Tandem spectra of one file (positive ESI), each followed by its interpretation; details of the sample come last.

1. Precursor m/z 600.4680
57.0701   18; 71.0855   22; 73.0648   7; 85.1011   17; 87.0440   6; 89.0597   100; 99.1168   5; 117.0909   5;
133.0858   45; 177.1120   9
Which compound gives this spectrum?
Level 2: Polidocanol | C30H62O10 | [M+NH4]+ | CCCCCCCCCCCCOCCOCCOCCOCCOCCOCCOCCOCCOCCO Branching and double-bond position are not determined by this spectrum. Class: Organooxygen compounds. Retention time: 0.9 min.
Annotated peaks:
- 177.1120 C8H17O4+
- 133.0858 C6H13O3+
- 117.0909 C6H13O2+
- 99.1168 C7H15+
- 89.0597 C4H9O2+
- 87.0440 C4H7O2+
- 85.1011 C6H13+
- 73.0648 C4H9O+
- 71.0855 C5H11+
- 57.0701 C4H9+

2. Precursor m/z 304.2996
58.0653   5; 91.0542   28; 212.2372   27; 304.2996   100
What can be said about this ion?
[M]+ of C21H38N: Benzododecinium, CCCCCCCCCCCC[N+](C)(C)Cc1ccccc1, or an isomer much like it. Likely class: Benzene and substituted derivatives. Retention time: 0.9 min.
Candidates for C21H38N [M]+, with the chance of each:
- Benzododecinium, CCCCCCCCCCCC[N+](C)(C)Cc1ccccc1, p=0.97
- something else, p=0.03
Annotated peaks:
- 304.2996 C21H38N+ precursor
- 212.2372 C14H30N+ (loss of C7H8)
- 91.0542 C7H7+
- 58.0653 C3H8N+

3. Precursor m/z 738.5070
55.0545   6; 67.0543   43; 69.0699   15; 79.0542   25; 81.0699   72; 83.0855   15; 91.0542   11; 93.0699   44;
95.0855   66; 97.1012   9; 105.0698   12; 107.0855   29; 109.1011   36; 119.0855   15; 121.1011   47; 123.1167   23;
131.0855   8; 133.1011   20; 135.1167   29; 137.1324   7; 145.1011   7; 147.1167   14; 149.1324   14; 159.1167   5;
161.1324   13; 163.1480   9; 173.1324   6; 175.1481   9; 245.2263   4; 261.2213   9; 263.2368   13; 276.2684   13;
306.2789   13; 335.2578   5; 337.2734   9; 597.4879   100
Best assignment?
phosphatidylethanolamine; PE 36:5; C41H72NO8P; [M+H]+. Retention time: 0.9 min.
Annotated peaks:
- 597.4879 C39H65O4+
- 337.2734 C21H37O3+
- 335.2578 C21H35O3+
- 306.2789 C20H36NO+
- 276.2684 C19H34N+
- 263.2368 C18H31O+
- 261.2213 C18H29O+
- 245.2263 C18H29+
- 175.1481 C13H19+
- 173.1324 C13H17+
- 163.1480 C12H19+
- 161.1324 C12H17+
- 159.1167 C12H15+
- 149.1324 C11H17+
- 147.1167 C11H15+
- 145.1011 C11H13+
- 137.1324 C10H17+
- 135.1167 C10H15+
- 133.1011 C10H13+
- 131.0855 C10H11+
- 123.1167 C9H15+
- 121.1011 C9H13+
- 119.0855 C9H11+
- 109.1011 C8H13+
- 107.0855 C8H11+
- 105.0698 C8H9+
- 97.1012 C7H13+
- 95.0855 C7H11+
- 93.0699 C7H9+
- 91.0542 C7H7+
- 83.0855 C6H11+
- 81.0699 C6H9+
- 79.0542 C6H7+
- 69.0699 C5H9+
- 67.0543 C5H7+
- 55.0545 C4H7+

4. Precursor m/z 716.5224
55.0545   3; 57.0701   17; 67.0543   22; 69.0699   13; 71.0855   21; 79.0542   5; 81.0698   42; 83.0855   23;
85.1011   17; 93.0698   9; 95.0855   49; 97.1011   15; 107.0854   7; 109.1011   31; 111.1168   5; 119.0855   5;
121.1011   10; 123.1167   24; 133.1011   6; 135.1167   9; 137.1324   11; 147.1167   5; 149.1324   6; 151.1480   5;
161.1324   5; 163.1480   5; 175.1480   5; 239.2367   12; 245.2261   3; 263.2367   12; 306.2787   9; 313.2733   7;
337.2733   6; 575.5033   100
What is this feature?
Level 3: PE 34:2 | C39H74NO8P | [M+H]+. Retention time: 0.9 min.
Annotated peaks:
- 575.5033 C37H67O4+
- 337.2733 C21H37O3+
- 313.2733 C19H37O3+
- 306.2787 C20H36NO+
- 263.2367 C18H31O+
- 239.2367 C16H31O+
- 175.1480 C13H19+
- 163.1480 C12H19+
- 161.1324 C12H17+
- 151.1480 C11H19+
- 149.1324 C11H17+
- 147.1167 C11H15+
- 137.1324 C10H17+
- 135.1167 C10H15+
- 133.1011 C10H13+
- 123.1167 C9H15+
- 121.1011 C9H13+
- 119.0855 C9H11+
- 111.1168 C8H15+
- 109.1011 C8H13+
- 107.0854 C8H11+
- 97.1011 C7H13+
- 95.0855 C7H11+
- 93.0698 C7H9+
- 85.1011 C6H13+
- 83.0855 C6H11+
- 81.0698 C6H9+
- 79.0542 C6H7+
- 71.0855 C5H11+
- 69.0699 C5H9+
- 67.0543 C5H7+
- 57.0701 C4H9+

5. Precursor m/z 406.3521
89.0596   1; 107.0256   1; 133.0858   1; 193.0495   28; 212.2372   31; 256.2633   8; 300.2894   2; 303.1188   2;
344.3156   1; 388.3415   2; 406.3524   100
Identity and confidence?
Ion C22H48NO5+, likely [M+H]+ of C22H47NO5; structure open. Retention time: 1.0 min.
Candidates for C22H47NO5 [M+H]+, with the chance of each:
- CCCCCCCCCCCCNCCOCCOCCOCCOCCO (in silico), p=0.15
- something else, p=0.85
Annotated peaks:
- 406.3524 C22H48NO5+ precursor
- 388.3415 C22H46NO4+ (loss of H2O)
- 300.2894 C18H38NO2+
- 256.2633 C16H34NO+
- 212.2372 C14H30N+

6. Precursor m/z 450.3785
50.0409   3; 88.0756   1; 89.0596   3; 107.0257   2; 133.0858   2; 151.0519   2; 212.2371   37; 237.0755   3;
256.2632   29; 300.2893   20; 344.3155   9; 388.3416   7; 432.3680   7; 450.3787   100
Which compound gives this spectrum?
Best ion formula, uncertain: C24H52NO6+. Retention time: 1.0 min.
Annotated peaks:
- 450.3787 C24H52NO6+ precursor
- 432.3680 C24H50NO5+ (loss of H2O)
- 388.3416 C22H46NO4+ (loss of C2H6O2)
- 344.3155 C20H42NO3+
- 300.2893 C18H38NO2+
- 256.2632 C16H34NO+
- 212.2371 C14H30N+

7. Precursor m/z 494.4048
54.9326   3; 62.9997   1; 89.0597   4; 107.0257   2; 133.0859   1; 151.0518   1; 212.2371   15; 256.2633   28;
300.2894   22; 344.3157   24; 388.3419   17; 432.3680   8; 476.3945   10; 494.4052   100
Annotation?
Ion C26H56NO7+, likely [M+H]+ of C26H55NO7; structure open. Retention time: 1.0 min.
Candidates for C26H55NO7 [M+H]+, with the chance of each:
- CCCCCCCCCCCCN(CCOCCO)CCOCCOCCOCCOCCO (in silico), p=0.09
- CCCCCCCCCCCCN(CCOCCOCCO)CCOCCOCCOCCO (in silico), p=0.05
- CCCCCCCCCCCCN(CCO)CCOCCOCCOCCOCCOCCO (in silico), p=0.03
- something else, p=0.83
Annotated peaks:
- 494.4052 C26H56NO7+ precursor
- 476.3945 C26H54NO6+ (loss of H2O)
- 432.3680 C24H50NO5+ (loss of C2H6O2)
- 388.3419 C22H46NO4+
- 344.3157 C20H42NO3+
- 300.2894 C18H38NO2+
- 256.2633 C16H34NO+
- 212.2371 C14H30N+

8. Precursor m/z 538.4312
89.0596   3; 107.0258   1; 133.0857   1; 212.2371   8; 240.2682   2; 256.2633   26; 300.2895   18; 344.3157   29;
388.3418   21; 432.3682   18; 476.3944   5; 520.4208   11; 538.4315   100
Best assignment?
Best ion formula, uncertain: C28H60NO8+. Retention time: 1.0 min.
Candidates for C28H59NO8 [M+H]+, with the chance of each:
- CCCCCCCCCCCCN(CCOCCOCCOCCO)CCOCCOCCOCCO, p=0.20
- CCCCCCCCCCCCN(CCOCCO)CCOCCOCCOCCOCCOCCO (in silico), p=0.06
- something else, p=0.74
Annotated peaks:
- 538.4315 C28H60NO8+ precursor
- 520.4208 C28H58NO7+ (loss of H2O)
- 476.3944 C26H54NO6+ (loss of C2H6O2)
- 432.3682 C24H50NO5+
- 388.3418 C22H46NO4+
- 344.3157 C20H42NO3+
- 300.2895 C18H38NO2+
- 256.2633 C16H34NO+
- 240.2682 C16H34N+
- 212.2371 C14H30N+

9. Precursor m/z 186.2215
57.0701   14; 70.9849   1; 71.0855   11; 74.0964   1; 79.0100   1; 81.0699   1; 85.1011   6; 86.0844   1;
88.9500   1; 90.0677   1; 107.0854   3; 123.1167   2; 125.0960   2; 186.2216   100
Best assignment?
The ion is C12H28N+. Likely class: Organonitrogen compounds. Retention time: 1.0 min.
Annotated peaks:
- 186.2216 C12H28N+ precursor
- 85.1011 C6H13+
- 74.0964 C4H12N+
- 71.0855 C5H11+
- 57.0701 C4H9+

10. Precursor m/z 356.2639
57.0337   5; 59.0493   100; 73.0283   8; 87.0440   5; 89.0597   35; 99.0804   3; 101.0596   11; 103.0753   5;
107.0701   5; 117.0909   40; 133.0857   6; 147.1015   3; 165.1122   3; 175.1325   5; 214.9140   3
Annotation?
Ion C16H38NO7+, likely [M+NH4]+ of C16H34O7; structure open. Likely class: Organooxygen compounds. Retention time: 1.0 min.
Candidates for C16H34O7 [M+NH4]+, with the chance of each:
- CC(CO)OCC(C)OCC(C)OCC(C)OCCOCCO (in silico), p=0.12
- COCC(O)COC(C)COC(C)COC(C)COC(C)CO, p=0.05
- OCCCOCCCOCCCOCCCOCCOCCO (in silico), p=0.04
- CC(O)COC(C)COC(C)COC(C)COCCOCCO, p=0.03
- something else, p=0.76
Annotated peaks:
- 175.1325 C9H19O3+
- 133.0857 C6H13O3+
- 117.0909 C6H13O2+
- 107.0701 C4H11O3+
- 103.0753 C5H11O2+
- 101.0596 C5H9O2+
- 89.0597 C4H9O2+
- 87.0440 C4H7O2+
- 73.0283 C3H5O2+
- 59.0493 C3H7O+
- 57.0337 C3H5O+

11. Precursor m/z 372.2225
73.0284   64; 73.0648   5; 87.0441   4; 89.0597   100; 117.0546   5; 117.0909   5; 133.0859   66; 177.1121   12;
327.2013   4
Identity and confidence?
Ion C15H34NO9+, likely [M+NH4]+ of C15H30O9; structure open. Likely class: Carboxylic acids and derivatives. Retention time: 1.0 min.
Candidates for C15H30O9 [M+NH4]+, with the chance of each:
- O=COCCOCCOCCOCCOCCOCCOCCO (in silico), p=0.22
- O=C(O)CCOCCOCCOCCOCCOCCOCCO, p=0.05
- something else, p=0.73
Annotated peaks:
- 177.1121 C8H17O4+
- 133.0859 C6H13O3+
- 117.0909 C6H13O2+
- 117.0546 C5H9O3+
- 89.0597 C4H9O2+
- 73.0648 C4H9O+
- 73.0284 C3H5O2+

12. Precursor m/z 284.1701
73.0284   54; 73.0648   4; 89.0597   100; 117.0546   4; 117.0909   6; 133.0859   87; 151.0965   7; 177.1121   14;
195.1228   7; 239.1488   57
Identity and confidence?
Ion C11H26NO7+, likely [M+NH4]+ of C11H22O7; structure open. Likely class: Carboxylic acids and derivatives. Retention time: 1.0 min.
Candidates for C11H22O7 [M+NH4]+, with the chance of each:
- O=COCCOCCOCCOCCOCCO (in silico), p=0.21
- something else, p=0.79
Annotated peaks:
- 239.1488 C10H23O6+ (loss of CH3NO)
- 195.1228 C8H19O5+ (loss of C3H7NO2)
- 177.1121 C8H17O4+
- 151.0965 C6H15O4+
- 133.0859 C6H13O3+
- 117.0909 C6H13O2+
- 89.0597 C4H9O2+
- 73.0648 C4H9O+
- 73.0284 C3H5O2+

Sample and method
Source: Komagataella phaffii
Instrument: Q Exactive HF
Method: HILIC BEH Amide, positive mode, DDA, Q Exactive HF
Study: Komagataella phaffii metabolites BEH Amide 50mM HCOONH4
Keywords: yeast, HILIC, metabolites
MassIVE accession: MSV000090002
